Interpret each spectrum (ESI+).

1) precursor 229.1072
215.0917: 3%; 197.0809: 14% [C10H13O4+ loss of CH4O]
193.1226: 3%; 183.0654: 3%
179.0704: 1%; 175.1119: 2%
169.0860: 100% [C9H13O3+ loss of C2H4O2]; 165.1276: 1%
165.0548: 7% [C9H9O3+ loss of C2H8O2]; 155.0704: 11% [C8H11O3+ loss of C3H6O2]
151.0755: 5% [C9H11O2+ loss of C2H6O3]; 147.1169: 1%
141.0910: 3% [C8H13O2+ loss of C3H4O3]; 137.0598: 19% [C8H9O2+ loss of C3H8O3]
135.0805: 4%; 125.0963: 1%
123.1169: 3%; 123.0804: 2%
123.0441: 8%; 119.0492: 1%
109.0649: 33% [C7H9O+]; 107.0856: 3%
99.0804: 1%; 95.0492: 4% [C6H7O+]
93.0700: 2% [C7H9+]; 91.0543: 15% [C7H7+]
85.0649: 1%; 81.0701: 5% [C6H9+]
Result: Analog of 1-(2-hydroxy-4,6-dimethoxyphenyl)-2-methoxyethan-1-one (COCC(=O)c1c(O)cc(OC)cc1OC); mass difference +2.0157, +H2. Ion C11H17O5+, neutral C11H16O5. Likely change: two more hydrogens (a reduced form). The link is tentative. RT 5.2 min.

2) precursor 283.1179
283.1180: 100% [C14H19O6+ (precursor)]; 251.0916: 46% [C13H15O5+ loss of CH4O]
247.1310: 1%; 247.0944: 8%
237.0761: 2% [C12H13O5+ loss of C2H6O]; 233.0810: 4% [C13H13O4+ loss of CH6O2]
223.0967: 32% [C12H15O4+ loss of C2H4O2]; 219.0654: 6% [C12H11O4+ loss of C2H8O2]
209.0810: 25% [C11H13O4+ loss of C3H6O2]; 205.1220: 1%
205.0858: 2%; 201.0549: 2%
191.0704: 39% [C11H11O3+ loss of C3H8O3]; 181.0858: 1%
178.0625: 1%; 177.0548: 15% [C10H9O3+]
173.0595: 1%; 167.0706: 1%
165.0911: 1%; 165.0549: 2%
163.0755: 7% [C10H11O2+]; 151.0755: 2%
149.0599: 3% [C9H9O2+]; 139.0754: 1%
137.0597: 2%; 135.0804: 1%
123.0807: 1%; 121.1012: 1%
121.0650: 1%; 119.0854: 1%
111.0808: 1%; 109.0650: 1%
107.0493: 1%; 97.0648: 1%
85.0286: 1%; 79.0545: 1%
Result: C14H19O6+; most likely C14H18O6 as [M+H]+. No structure assigned. RT 5.2 min.

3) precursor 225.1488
225.1488: 30% [C13H21O3+ (precursor)]; 207.1382: 95% [C13H19O2+ loss of H2O]
207.1017: 5%; 183.1381: 7% [C11H19O2+ loss of C2H2O]
179.1068: 8% [C11H15O2+ loss of C2H6O]; 167.1069: 13% [C10H15O2+ loss of C3H6O]
165.1275: 4% [C11H17O+ loss of C2H4O2]; 165.0913: 9% [C10H13O2+ loss of C3H8O]
165.0549: 4%; 161.0964: 5% [C11H13O+ loss of C2H8O2]
151.0756: 12% [C9H11O2+ loss of C4H10O]; 149.0963: 9% [C10H13O+ loss of C3H8O2]
147.1170: 6% [C11H15+ loss of C2H6O3]; 147.0807: 6% [C10H11O+ loss of C3H10O2]
139.1119: 4% [C9H15O+ loss of C4H6O2]; 137.0962: 4% [C9H13O+ loss of C4H8O2]
137.0600: 4% [C8H9O2+ loss of C5H12O]; 133.1013: 12%
125.0962: 6% [C8H13O+]; 123.1169: 61% [C9H15+]
123.0806: 7%; 121.1013: 11%
119.0857: 11% [C9H11+]; 113.0599: 4%
109.1015: 3%; 109.0650: 9% [C7H9O+]
107.0856: 13% [C8H11+]; 105.0700: 6% [C8H9+]
99.0442: 17% [C5H7O2+]; 97.0649: 8% [C6H9O+]
95.0856: 4% [C7H11+]; 93.0700: 3%
91.0543: 6% [C7H7+]; 85.0286: 100% [C4H5O2+]
83.0494: 5% [C5H7O+]; 81.0702: 5% [C6H9+]
Result: The ion is C13H21O3+. RT 5.1 min.

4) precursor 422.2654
405.1581: 1%; 309.1819: 5% [C16H25N2O4+]
305.1502: 8% [C16H21N2O4+]; 291.1329: 2%
245.1302: 3%; 243.1345: 14% [C11H19N2O4+]
231.1136: 3%; 227.1758: 19% [C12H23N2O2+]
215.1396: 37% [C10H19N2O3+]; 199.1808: 54% [C11H23N2O+]
196.0971: 55% [C10H14NO3+]; 183.1134: 10% [C9H15N2O2+]
180.1022: 16% [C10H14NO2+]; 179.0706: 30% [C10H11O3+]
170.1179: 5% [C9H16NO2+]; 169.0861: 3%
163.0756: 1%; 152.0570: 4%
147.0440: 4%; 139.1121: 2%
138.0916: 1%; 137.0600: 8% [C8H9O2+]
136.0759: 23% [C8H10NO+]; 123.0807: 1%
120.0810: 16% [C8H10N+]; 119.0495: 3%
116.0708: 20% [C5H10NO2+]; 115.0759: 4%
109.0651: 2%; 103.0390: 3%
98.0601: 2%; 97.0652: 4%
89.0600: 3%; 87.0440: 2%
86.0967: 100% [C5H12N+]; 84.0446: 6% [C4H6NO+]
Result: C22H36N3O5+; most likely C22H35N3O5 as [M+H]+. No structure assigned. RT 5.1 min.

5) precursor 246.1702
229.1438: 25% [C12H21O4+ loss of NH3]; 229.1097: 4%
228.2325: 56%; 211.1332: 38% [C12H19O3+ loss of H2O + NH3]
210.2218: 3%; 193.1225: 100% [C12H17O2+ loss of 2 H2O + NH3]
183.1382: 26% [C11H19O2+ loss of CH5NO2]; 183.1022: 8% [C10H15O3+ loss of C2H9NO]
175.1120: 29% [C12H15O+ loss of H9NO3]; 171.1021: 4% [C9H15O3+ loss of C3H9NO]
171.0910: 4%; 169.0862: 26% [C9H13O3+ loss of C3H11NO]
165.1277: 26% [C11H17O+ loss of CH7NO3]; 157.1011: 2%
151.1119: 4% [C10H15O+ loss of C2H9NO3]; 147.1169: 10% [C11H15+ loss of CH9NO4]
143.1069: 7% [C8H15O2+]; 141.1276: 3%
141.0911: 2%; 137.0963: 3%
137.0600: 2%; 135.0806: 53% [C9H11O+]
127.0756: 3%; 125.0962: 8% [C8H13O+]
123.1169: 35% [C9H15+]; 123.0806: 13%
119.0856: 2%; 111.0441: 3%
109.1013: 2%; 109.0649: 46% [C7H9O+]
107.0856: 26% [C8H11+]; 97.1013: 3%
95.0856: 5% [C7H11+]; 85.0650: 12% [C5H9O+]
83.0858: 6% [C6H11+]; 81.0701: 7% [C6H9+]
Result: C12H24NO4+; most likely C12H20O4 as [M+NH4]+. No structure assigned. RT 5.2 min.
Possible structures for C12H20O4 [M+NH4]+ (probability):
  0.15 4-hydroxy-3,5-dimethyl-6-[(2S)-4-oxopentan-2-yl]oxan-2-one, CC(=O)CC(C)C1OC(=O)C(C)C(O)C1C
  0.85 other

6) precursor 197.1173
197.1173: 28% [C11H17O3+ (precursor)]; 183.0654: 8%
179.1068: 8% [C11H15O2+ loss of H2O]; 169.0861: 39% [C9H13O3+ loss of C2H4]
165.0548: 19%; 161.0962: 4%
155.1068: 56% [C9H15O2+ loss of C2H2O]; 155.0706: 13% [C8H11O3+ loss of C3H6]
151.0756: 9% [C9H11O2+ loss of C2H6O]; 141.0911: 5% [C8H13O2+ loss of C3H4O]
139.0754: 7% [C8H11O2+ loss of C3H6O]; 137.0960: 5% [C9H13O+ loss of C2H4O2]
137.0599: 51% [C8H9O2+ loss of C3H8O]; 135.1170: 4%
133.1013: 3%; 125.0962: 9% [C8H13O+ loss of C3H4O2]
123.0804: 4%; 123.0441: 26% [C7H7O2+ loss of C4H10O]
119.0855: 2%; 119.0492: 7% [C8H7O+ loss of C3H10O2]
113.0598: 2%; 111.0805: 3%
109.1013: 18% [C8H13+ loss of C3H4O3]; 109.0649: 100% [C7H9O+ loss of C4H8O2]
107.0856: 11% [C8H11+ loss of C3H6O3]; 99.0805: 3%
97.0649: 2%; 95.0856: 5% [C7H11+]
95.0492: 20% [C6H7O+]; 93.0700: 12% [C7H9+]
93.0335: 2%; 91.0543: 57% [C7H7+]
85.1014: 4% [C6H13+]; 83.0857: 3%
81.0701: 21% [C6H9+]; 79.0545: 4% [C6H7+]
Result: The ion is C11H17O3+. RT 5.2 min.

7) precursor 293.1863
293.1862: 6% [C16H25N2O3+ (precursor)]; 261.0730: 2%
233.1652: 4%; 180.1018: 2%
146.1177: 34% [C7H16NO2+]; 120.0809: 100% [C8H10N+]
103.0545: 2%; 86.0966: 17% [C5H12N+]
86.0602: 1%
Result: C16H25N2O3+; most likely C16H24N2O3 as [M+H]+. No structure assigned. RT 5.1 min.
Possible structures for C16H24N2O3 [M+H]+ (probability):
  0.46 COC(=O)C(CC(C)C)NC(=O)C(N)Cc1ccccc1
  0.07 COC(=O)C(Cc1ccccc1)NC(=O)C(N)CC(C)C
  0.03 CCC(C)C(NC(=O)C(N)Cc1ccccc1)C(=O)OC (in silico)
  0.44 other

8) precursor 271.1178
253.1440: 51%; 253.1069: 44% [C13H17O5+ loss of H2O]
239.0914: 58% [C12H15O5+ loss of CH4O]; 235.1332: 63%
221.1170: 44%; 221.0815: 100% [C12H13O4+ loss of CH6O2]
217.1229: 31%; 211.0963: 40% [C11H15O4+ loss of C2H4O2]
207.1016: 76% [C12H15O3+ loss of CH2O2 + H2O]; 207.0652: 53% [C11H11O4+ loss of C2H8O2]
197.0807: 33% [C10H13O4+ loss of C3H6O2]; 193.1225: 48% [C12H17O2+ loss of CH2O4]
193.0861: 63% [C11H13O3+ loss of C2H6O3]; 181.0862: 34% [C10H13O3+ loss of C3H6O3]
179.1066: 56% [C11H15O2+ loss of C2H4O4]; 179.0706: 100% [C10H11O3+ loss of C3H8O3]
177.0909: 33% [C11H13O2+ loss of C2H6O4]; 175.1117: 38% [C12H15O+ loss of CH4O5]
175.0757: 49% [C11H11O2+ loss of C2H8O4]; 165.0912: 46% [C10H13O2+]
165.0550: 45% [C9H9O3+]; 161.0962: 55% [C11H13O+]
151.0756: 56% [C9H11O2+]; 147.0806: 60% [C10H11O+]
147.0441: 82% [C9H7O2+]; 137.0962: 34% [C9H13O+]
137.0601: 49% [C8H9O2+]; 133.1011: 72%
123.0805: 97%; 119.0855: 55% [C9H11+]
113.0597: 40% [C6H9O2+]; 109.0649: 32% [C7H9O+]
105.0701: 39% [C8H9+]; 99.0442: 36% [C5H7O2+]
97.0650: 35% [C6H9O+]; 93.0700: 40% [C7H9+]
Result: C13H19O6+; most likely C13H18O6 as [M+H]+. No structure assigned. RT 5.2 min.
Possible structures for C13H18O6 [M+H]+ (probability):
  0.09 CC=C1C(OC)OC=C(C(=O)OC)C1CC(=O)OC
  0.05 COC(=O)C1=COC(OC)C2C(C(=O)OC)CCC12 (in silico)
  0.03 COC(=O)CC1C(O)=C(O)C=CC1(C)CC(=O)OC
  0.83 other

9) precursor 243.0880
243.0878: 100% [C12H11N4O2+ (precursor)]; 218.0927: 1%
216.0770: 16% [C11H10N3O2+ loss of HCN]; 200.0818: 3% [C11H10N3O+ loss of HNCO]
198.0662: 2% [C11H8N3O+ loss of CH3NO]; 190.0973: 1%
174.1028: 1%; 172.0870: 16% [C10H10N3+ loss of C2HNO2]
165.0914: 1%; 109.1013: 1%
Result: [M+H]+, C12H10N4O2, Cc1cc2nc3nc(O)nc(O)c3nc2cc1C, lumichrome [level 2]. (Organoheterocyclic compounds / Pteridines and derivatives). RT 5.1 min.

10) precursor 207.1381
207.1364: 6% [C13H19O2+ (precursor)]; 189.0909: 4%
175.1120: 10% [C12H15O+ loss of CH4O]; 165.0912: 4%
165.0545: 1%; 163.1119: 2%
161.1327: 1%; 161.0962: 7% [C11H13O+ loss of C2H6O]
157.1015: 1%; 147.1169: 16% [C11H15+ loss of C2H4O2]
147.0806: 16% [C10H11O+ loss of C3H8O]; 147.0442: 7%
143.0858: 2%; 139.0752: 1%
137.0963: 2%; 137.0603: 1%
133.1013: 100%; 133.0658: 2%
131.0857: 15% [C10H11+ loss of C3H8O2]; 129.0701: 2%
119.0857: 10% [C9H11+ loss of C4H8O2]; 119.0493: 3%
117.0698: 1%; 105.0700: 18% [C8H9+]
93.0700: 2%; 91.0543: 16% [C7H7+]
89.0599: 3%; 79.0545: 4% [C6H7+]
Result: The ion is C13H19O2+. RT 5.2 min.

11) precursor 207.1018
207.1017: 39% [C12H15O3+ (precursor)]; 189.0909: 3%
175.1119: 12%; 165.0913: 4% [C10H13O2+ loss of C2H2O]
163.1118: 2%; 161.0963: 7% [C11H13O+ loss of CH2O2]
161.0602: 1%; 157.1015: 1%
147.1169: 16%; 147.0806: 15% [C10H11O+ loss of C2H4O2]
147.0442: 5% [C9H7O2+ loss of C3H8O]; 143.0857: 2%
139.0752: 1%; 137.0961: 2%
137.0596: 1%; 133.1013: 100%
133.0654: 2%; 131.0856: 15% [C10H11+ loss of C2H4O3]
129.0701: 2%; 119.0856: 9% [C9H11+ loss of C3H4O3]
119.0492: 3%; 117.0695: 1%
105.0700: 16% [C8H9+]; 93.0700: 1%
91.0543: 16% [C7H7+]; 89.0598: 2%
79.0545: 5% [C6H7+]
Result: The ion is C12H15O3+. May be an in-source fragment. Possibly an in-source product of scan 8. RT 5.2 min.

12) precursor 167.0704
167.0705: 100% [C9H11O3+ (precursor)]; 149.0964: 1%
149.0599: 7% [C9H9O2+ loss of H2O]; 143.9973: 1%
139.1231: 1%; 139.0755: 16% [C8H11O2+ loss of CO]
135.0442: 26% [C8H7O2+ loss of CH4O]; 125.9864: 1%
125.0599: 9% [C7H9O2+ loss of C2H2O]; 123.0806: 2%
121.1011: 1%; 121.0650: 12% [C8H9O+ loss of CH2O2]
120.9809: 1%; 111.0806: 13% [C7H11O+ loss of C2O2]
109.0650: 1%; 107.0857: 3%
107.0493: 28% [C7H7O+ loss of C2H4O2]; 105.0700: 1%
102.9704: 3%; 97.0650: 6% [C6H9O+ loss of C3H2O2]
95.0855: 1%; 95.0492: 3% [C6H7O+ loss of C3H4O2]
93.0700: 2% [C7H9+ loss of C2H2O3]; 91.0543: 1% [C7H7+ loss of C2H4O3]
84.9599: 15%; 81.0702: 1% [C6H9+ loss of C3H2O3]
79.0545: 29% [C6H7+ loss of C3H4O3]; 77.0387: 1%
Result: The ion is C9H11O3+. RT 5.2 min.

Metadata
Organism: Pseudo-nitzschia cuspidata
Acquired on: Q Exactive
Method: Q Exactive
Treatment: jasmonic acid
Project: 220420 PcuspJA EnvMetabOrbi
Keywords: Ocean
